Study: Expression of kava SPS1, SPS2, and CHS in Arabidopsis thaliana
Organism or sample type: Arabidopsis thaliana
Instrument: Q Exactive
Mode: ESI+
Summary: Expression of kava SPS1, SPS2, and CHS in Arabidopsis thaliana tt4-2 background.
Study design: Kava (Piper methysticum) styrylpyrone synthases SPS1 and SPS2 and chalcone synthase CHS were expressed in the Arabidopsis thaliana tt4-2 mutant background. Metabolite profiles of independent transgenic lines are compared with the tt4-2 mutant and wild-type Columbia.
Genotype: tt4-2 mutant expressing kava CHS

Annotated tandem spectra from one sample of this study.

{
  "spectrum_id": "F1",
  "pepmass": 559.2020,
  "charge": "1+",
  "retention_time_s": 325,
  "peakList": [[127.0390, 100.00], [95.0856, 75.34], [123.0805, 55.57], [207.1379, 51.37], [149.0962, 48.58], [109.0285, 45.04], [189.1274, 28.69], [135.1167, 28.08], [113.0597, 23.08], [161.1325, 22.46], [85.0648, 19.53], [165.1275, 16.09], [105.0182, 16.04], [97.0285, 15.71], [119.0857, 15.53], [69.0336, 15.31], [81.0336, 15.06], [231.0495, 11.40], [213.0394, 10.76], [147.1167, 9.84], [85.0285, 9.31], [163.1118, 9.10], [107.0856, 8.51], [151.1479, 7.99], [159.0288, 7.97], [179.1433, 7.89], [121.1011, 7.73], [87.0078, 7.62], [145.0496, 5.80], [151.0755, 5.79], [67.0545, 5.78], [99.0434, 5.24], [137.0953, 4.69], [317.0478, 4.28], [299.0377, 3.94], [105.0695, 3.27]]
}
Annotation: C25H35O14+; most likely C25H34O14 as [M+H]+. No structure assigned. Estimated probability 0.76.
Assigned peaks: 231.0495 C9H11O7+ | 213.0394 C9H9O6+ | 207.1379 C13H19O2+ | 189.1274 C13H17O+ | 179.1433 C12H19O+ | 165.1275 C11H17O+ | 163.1118 C11H15O+ | 161.1325 C12H17+ | 159.0288 C6H7O5+ | 151.1479 C11H19+ | 151.0755 C9H11O2+ | 149.0962 C10H13O+ | 147.1167 C11H15+ | 145.0496 C6H9O4+ | 137.0953 C9H13O+ | 135.1167 C10H15+ | 127.0390 C6H7O3+ | 123.0805 C8H11O+ | 121.1011 C9H13+ | 119.0857 C9H11+ | 113.0597 C6H9O2+ | 109.0285 C6H5O2+ | 107.0856 C8H11+ | 105.0182 C3H5O4+ | 99.0434 C5H7O2+ | 97.0285 C5H5O2+ | 95.0856 C7H11+ | 87.0078 C3H3O3+ | 85.0648 C5H9O+ | 85.0285 C4H5O2+ | 81.0336 C5H5O+ | 69.0336 C4H5O+ | 67.0545 C5H7+

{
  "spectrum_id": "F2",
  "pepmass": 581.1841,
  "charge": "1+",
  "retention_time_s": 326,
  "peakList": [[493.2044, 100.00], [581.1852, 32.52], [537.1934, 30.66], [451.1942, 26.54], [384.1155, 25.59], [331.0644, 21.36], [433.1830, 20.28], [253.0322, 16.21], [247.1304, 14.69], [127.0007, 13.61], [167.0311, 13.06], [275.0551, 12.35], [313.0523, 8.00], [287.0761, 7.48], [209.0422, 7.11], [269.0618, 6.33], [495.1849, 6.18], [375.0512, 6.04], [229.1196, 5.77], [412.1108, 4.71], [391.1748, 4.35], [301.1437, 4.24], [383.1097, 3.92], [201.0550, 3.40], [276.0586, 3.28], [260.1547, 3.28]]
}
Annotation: C25H34NaO14+; most likely C25H34O14 as [M+Na]+. No structure assigned. Estimated probability 0.98.
Assigned peaks: 581.1852 C25H34NaO14+ precursor | 537.1934 C24H34NaO12+ loss of CO2 | 495.1849 C22H32NaO11+ loss of C3H2O3 | 493.2044 C23H34NaO10+ loss of C2O4 | 451.1942 C21H32NaO9+ | 433.1830 C21H30NaO8+ | 391.1748 C21H27O7+ | 331.0644 C11H16NaO10+ | 313.0523 C11H14NaO9+ | 301.1437 C18H21O4+ | 287.0761 C12H15O8+ | 275.0551 C14H11O6+ | 253.0322 C9H10NaO7+ | 247.1304 C13H20NaO3+ | 229.1196 C13H18NaO2+ | 209.0422 C8H10NaO5+ | 167.0311 C6H8NaO4+ | 127.0007 C3H4NaO4+

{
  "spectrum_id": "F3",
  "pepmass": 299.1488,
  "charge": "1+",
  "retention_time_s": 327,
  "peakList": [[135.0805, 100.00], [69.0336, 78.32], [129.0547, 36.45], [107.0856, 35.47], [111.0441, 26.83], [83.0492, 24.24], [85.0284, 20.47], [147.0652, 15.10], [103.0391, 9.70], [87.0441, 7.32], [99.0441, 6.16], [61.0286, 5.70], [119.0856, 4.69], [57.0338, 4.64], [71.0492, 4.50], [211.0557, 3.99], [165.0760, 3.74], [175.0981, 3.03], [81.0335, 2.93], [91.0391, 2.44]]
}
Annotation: C15H23O6+; most likely C15H22O6 as [M+H]+. No structure assigned. Estimated probability 0.98.
Ranked candidates for C15H22O6 [M+H]+: Cc1ccc(C2OCC(O)C(C(O)C(O)CO)O2)cc1C, p=14% | Cc1ccc(C2OC(CO)C(O)C(C(O)CO)O2)cc1C, p=11% | Cc1ccc(C2OCC(O)C(C(O)C(O)CO)O2)c(C)c1, p=5% | other, p=70%
Assigned peaks: 147.0652 C6H11O4+ | 135.0805 C9H11O+ | 129.0547 C6H9O3+ | 119.0856 C9H11+ | 111.0441 C6H7O2+ | 107.0856 C8H11+ | 103.0391 C4H7O3+ | 99.0441 C5H7O2+ | 87.0441 C4H7O2+ | 85.0284 C4H5O2+ | 83.0492 C5H7O+ | 71.0492 C4H7O+ | 69.0336 C4H5O+ | 61.0286 C2H5O2+ | 57.0338 C3H5O+

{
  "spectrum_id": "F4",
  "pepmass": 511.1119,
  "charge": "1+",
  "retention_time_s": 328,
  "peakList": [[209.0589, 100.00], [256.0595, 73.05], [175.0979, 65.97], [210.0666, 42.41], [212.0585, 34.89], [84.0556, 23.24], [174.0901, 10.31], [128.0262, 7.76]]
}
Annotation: Ion formula C18H21Cl2N10O4+; adduct and structure open. Likely class: Organonitrogen compounds. Estimated probability 0.99.
Assigned peaks: 212.0585 C9H11ClN3O+ | 210.0666 C12H8N3O+ | 175.0979 C9H11N4+ | 174.0901 C9H10N4+• | 128.0262 C6H7ClN+ | 84.0556 C3H6N3+

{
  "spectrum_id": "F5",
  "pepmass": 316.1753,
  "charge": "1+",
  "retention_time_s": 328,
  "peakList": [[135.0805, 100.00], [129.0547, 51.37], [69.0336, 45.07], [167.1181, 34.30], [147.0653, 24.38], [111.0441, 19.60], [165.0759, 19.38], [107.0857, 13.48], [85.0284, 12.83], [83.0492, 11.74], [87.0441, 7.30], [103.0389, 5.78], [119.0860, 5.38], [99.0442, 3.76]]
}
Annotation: Ion formula C15H26NO6+; adduct and structure open. Estimated probability 0.99.
Assigned peaks: 165.0759 C6H13O5+ | 147.0653 C6H11O4+ | 135.0805 C9H11O+ | 129.0547 C6H9O3+ | 119.0860 C9H11+ | 111.0441 C6H7O2+ | 107.0857 C8H11+ | 103.0389 C4H7O3+ | 87.0441 C4H7O2+ | 85.0284 C4H5O2+ | 83.0492 C5H7O+ | 69.0336 C4H5O+

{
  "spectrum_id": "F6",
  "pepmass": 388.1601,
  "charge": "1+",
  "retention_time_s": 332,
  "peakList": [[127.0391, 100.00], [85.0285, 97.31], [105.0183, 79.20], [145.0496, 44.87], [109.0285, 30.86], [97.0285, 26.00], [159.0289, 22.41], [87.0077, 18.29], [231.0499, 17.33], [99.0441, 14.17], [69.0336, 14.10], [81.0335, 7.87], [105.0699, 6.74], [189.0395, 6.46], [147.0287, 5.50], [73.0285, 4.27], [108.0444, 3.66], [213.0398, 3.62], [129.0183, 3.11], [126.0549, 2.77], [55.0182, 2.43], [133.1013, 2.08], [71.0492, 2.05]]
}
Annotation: C17H26NO9+; most likely C17H22O9 as [M+NH4]+. No structure assigned. Likely class: Organooxygen compounds. Estimated probability 0.99.
Ranked candidates for C17H22O9 [M+NH4]+: O=C(O)CC(=O)OCC1OC(OCCc2ccccc2)C(O)C(O)C1O (in silico), p=15% | other, p=85%
Assigned peaks: 231.0499 C9H11O7+ | 189.0395 C7H9O6+ | 159.0289 C6H7O5+ | 147.0287 C5H7O5+ | 145.0496 C6H9O4+ | 127.0391 C6H7O3+ | 109.0285 C6H5O2+ | 105.0699 C8H9+ | 105.0183 C3H5O4+ | 99.0441 C5H7O2+ | 97.0285 C5H5O2+ | 87.0077 C3H3O3+ | 85.0285 C4H5O2+ | 81.0335 C5H5O+ | 73.0285 C3H5O2+ | 69.0336 C4H5O+

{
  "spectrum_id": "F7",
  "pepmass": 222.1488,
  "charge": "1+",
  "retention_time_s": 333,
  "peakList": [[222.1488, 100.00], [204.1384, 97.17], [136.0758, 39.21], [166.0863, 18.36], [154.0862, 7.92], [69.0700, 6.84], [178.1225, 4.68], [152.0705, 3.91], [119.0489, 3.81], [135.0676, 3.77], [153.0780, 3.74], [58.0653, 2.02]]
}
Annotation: Ion formula C13H20NO2+; adduct and structure open. Estimated probability 1.00.
Assigned peaks: 222.1488 C13H20NO2+ precursor | 204.1384 C13H18NO+ loss of H2O | 178.1225 C11H16NO+ loss of C2H4O | 166.0863 C9H12NO2+ loss of C4H8 | 154.0862 C8H12NO2+ loss of C5H8 | 152.0705 C8H10NO2+ loss of C5H10 | 136.0758 C8H10NO+ loss of C5H10O | 69.0700 C5H9+

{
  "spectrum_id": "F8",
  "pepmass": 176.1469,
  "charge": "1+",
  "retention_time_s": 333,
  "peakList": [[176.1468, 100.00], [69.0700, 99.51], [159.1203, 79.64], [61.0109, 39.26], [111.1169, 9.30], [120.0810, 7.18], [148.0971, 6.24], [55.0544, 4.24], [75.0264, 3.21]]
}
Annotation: Ion formula C9H22NS+; adduct and structure open. Estimated probability 1.00.
Assigned peaks: 176.1468 C9H22NS+ precursor | 159.1203 C9H19S+ loss of NH3 | 111.1169 C8H15+ loss of CH7NS | 69.0700 C5H9+ | 61.0109 C2H5S+ | 55.0544 C4H7+

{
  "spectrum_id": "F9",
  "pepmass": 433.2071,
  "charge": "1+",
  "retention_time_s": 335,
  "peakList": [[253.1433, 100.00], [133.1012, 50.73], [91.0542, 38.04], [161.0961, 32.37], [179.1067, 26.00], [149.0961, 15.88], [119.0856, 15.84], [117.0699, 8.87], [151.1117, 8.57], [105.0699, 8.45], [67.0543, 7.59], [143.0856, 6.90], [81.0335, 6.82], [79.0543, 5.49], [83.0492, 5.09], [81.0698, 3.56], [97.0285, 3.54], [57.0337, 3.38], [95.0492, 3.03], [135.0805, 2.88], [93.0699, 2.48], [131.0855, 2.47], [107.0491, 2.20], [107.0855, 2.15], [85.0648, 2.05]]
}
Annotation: C20H33O10+; most likely C20H32O10 as [M+H]+. No structure assigned. Estimated probability 0.96.
Assigned peaks: 253.1433 C14H21O4+ | 179.1067 C11H15O2+ | 161.0961 C11H13O+ | 151.1117 C10H15O+ | 149.0961 C10H13O+ | 143.0856 C11H11+ | 133.1012 C10H13+ | 119.0856 C9H11+ | 117.0699 C9H9+ | 105.0699 C8H9+ | 91.0542 C7H7+ | 83.0492 C5H7O+ | 81.0335 C5H5O+ | 79.0543 C6H7+ | 67.0543 C5H7+

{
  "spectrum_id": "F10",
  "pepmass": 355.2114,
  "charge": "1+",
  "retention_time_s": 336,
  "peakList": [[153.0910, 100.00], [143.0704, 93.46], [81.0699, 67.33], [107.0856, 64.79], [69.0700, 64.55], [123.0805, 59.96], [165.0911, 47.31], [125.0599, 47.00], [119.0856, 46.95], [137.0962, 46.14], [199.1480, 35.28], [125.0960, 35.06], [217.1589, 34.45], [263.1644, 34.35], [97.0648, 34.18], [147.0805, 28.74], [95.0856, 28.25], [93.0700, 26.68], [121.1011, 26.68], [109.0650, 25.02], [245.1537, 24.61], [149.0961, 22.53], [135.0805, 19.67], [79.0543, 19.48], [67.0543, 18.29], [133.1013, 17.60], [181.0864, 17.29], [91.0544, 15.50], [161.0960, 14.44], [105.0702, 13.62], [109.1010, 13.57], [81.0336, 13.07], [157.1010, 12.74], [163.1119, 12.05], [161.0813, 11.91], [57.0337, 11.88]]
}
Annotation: Ion formula C19H31O6+; adduct and structure open. Estimated probability 0.97.
Assigned peaks: 263.1644 C16H23O3+ loss of C3H8O3 | 245.1537 C16H21O2+ | 217.1589 C15H21O+ | 181.0864 C10H13O3+ | 165.0911 C10H13O2+ | 163.1119 C11H15O+ | 161.0960 C11H13O+ | 161.0813 C7H13O4+ | 157.1010 C12H13+ | 153.0910 C9H13O2+ | 149.0961 C10H13O+ | 147.0805 C10H11O+ | 143.0704 C7H11O3+ | 137.0962 C9H13O+ | 135.0805 C9H11O+ | 133.1013 C10H13+ | 125.0960 C8H13O+ | 125.0599 C7H9O2+ | 123.0805 C8H11O+ | 121.1011 C9H13+ | 119.0856 C9H11+ | 109.1010 C8H13+ | 109.0650 C7H9O+ | 107.0856 C8H11+ | 105.0702 C8H9+ | 97.0648 C6H9O+ | 95.0856 C7H11+ | 93.0700 C7H9+ | 91.0544 C7H7+ | 81.0699 C6H9+ | 81.0336 C5H5O+ | 79.0543 C6H7+ | 69.0700 C5H9+ | 67.0543 C5H7+ | 57.0337 C3H5O+

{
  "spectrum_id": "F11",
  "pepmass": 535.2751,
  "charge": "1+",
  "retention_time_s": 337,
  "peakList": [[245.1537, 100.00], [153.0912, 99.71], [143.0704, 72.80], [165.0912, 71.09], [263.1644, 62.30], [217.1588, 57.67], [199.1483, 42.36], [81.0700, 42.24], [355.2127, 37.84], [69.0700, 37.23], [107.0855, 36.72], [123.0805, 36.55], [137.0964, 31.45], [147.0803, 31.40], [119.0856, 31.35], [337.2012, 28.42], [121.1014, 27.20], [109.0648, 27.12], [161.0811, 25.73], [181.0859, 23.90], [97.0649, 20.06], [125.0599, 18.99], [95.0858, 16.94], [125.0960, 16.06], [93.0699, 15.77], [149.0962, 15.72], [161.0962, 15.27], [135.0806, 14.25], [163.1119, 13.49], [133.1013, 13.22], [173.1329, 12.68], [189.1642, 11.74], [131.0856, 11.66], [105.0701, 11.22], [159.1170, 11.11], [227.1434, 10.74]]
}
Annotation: Ion formula C25H43O12+; adduct and structure open. Estimated probability 0.94.
Assigned peaks: 355.2127 C19H31O6+ | 337.2012 C19H29O5+ | 263.1644 C16H23O3+ | 245.1537 C16H21O2+ | 227.1434 C16H19O+ | 217.1588 C15H21O+ | 199.1483 C15H19+ | 189.1642 C14H21+ | 181.0859 C10H13O3+ | 173.1329 C13H17+ | 165.0912 C10H13O2+ | 163.1119 C11H15O+ | 161.0962 C11H13O+ | 161.0811 C7H13O4+ | 159.1170 C12H15+ | 153.0912 C9H13O2+ | 149.0962 C10H13O+ | 147.0803 C10H11O+ | 143.0704 C7H11O3+ | 137.0964 C9H13O+ | 135.0806 C9H11O+ | 133.1013 C10H13+ | 131.0856 C10H11+ | 125.0960 C8H13O+ | 125.0599 C7H9O2+ | 123.0805 C8H11O+ | 121.1014 C9H13+ | 119.0856 C9H11+ | 109.0648 C7H9O+ | 107.0855 C8H11+ | 105.0701 C8H9+ | 97.0649 C6H9O+ | 95.0858 C7H11+ | 93.0699 C7H9+ | 81.0700 C6H9+ | 69.0700 C5H9+

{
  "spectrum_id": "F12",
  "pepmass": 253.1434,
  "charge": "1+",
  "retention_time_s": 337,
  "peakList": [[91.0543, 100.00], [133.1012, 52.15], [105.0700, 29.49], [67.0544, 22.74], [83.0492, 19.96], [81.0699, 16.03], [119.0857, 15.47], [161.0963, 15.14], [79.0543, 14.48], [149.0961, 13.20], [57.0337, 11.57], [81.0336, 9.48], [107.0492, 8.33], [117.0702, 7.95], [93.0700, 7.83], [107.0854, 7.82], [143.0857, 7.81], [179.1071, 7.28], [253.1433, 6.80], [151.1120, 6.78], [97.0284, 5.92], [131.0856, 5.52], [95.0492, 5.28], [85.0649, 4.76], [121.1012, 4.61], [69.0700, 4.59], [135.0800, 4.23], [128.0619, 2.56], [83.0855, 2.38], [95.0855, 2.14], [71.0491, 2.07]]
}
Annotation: Ion formula C14H21O4+; adduct and structure open. Estimated probability 1.00.
Assigned peaks: 253.1433 C14H21O4+ precursor | 179.1071 C11H15O2+ loss of C3H6O2 | 161.0963 C11H13O+ loss of C3H8O3 | 151.1120 C10H15O+ | 149.0961 C10H13O+ | 143.0857 C11H11+ | 135.0800 C9H11O+ | 133.1012 C10H13+ | 131.0856 C10H11+ | 121.1012 C9H13+ | 119.0857 C9H11+ | 117.0702 C9H9+ | 107.0854 C8H11+ | 107.0492 C7H7O+ | 105.0700 C8H9+ | 97.0284 C5H5O2+ | 95.0492 C6H7O+ | 93.0700 C7H9+ | 91.0543 C7H7+ | 85.0649 C5H9O+ | 83.0492 C5H7O+ | 81.0699 C6H9+ | 81.0336 C5H5O+ | 79.0543 C6H7+ | 69.0700 C5H9+ | 67.0544 C5H7+ | 57.0337 C3H5O+
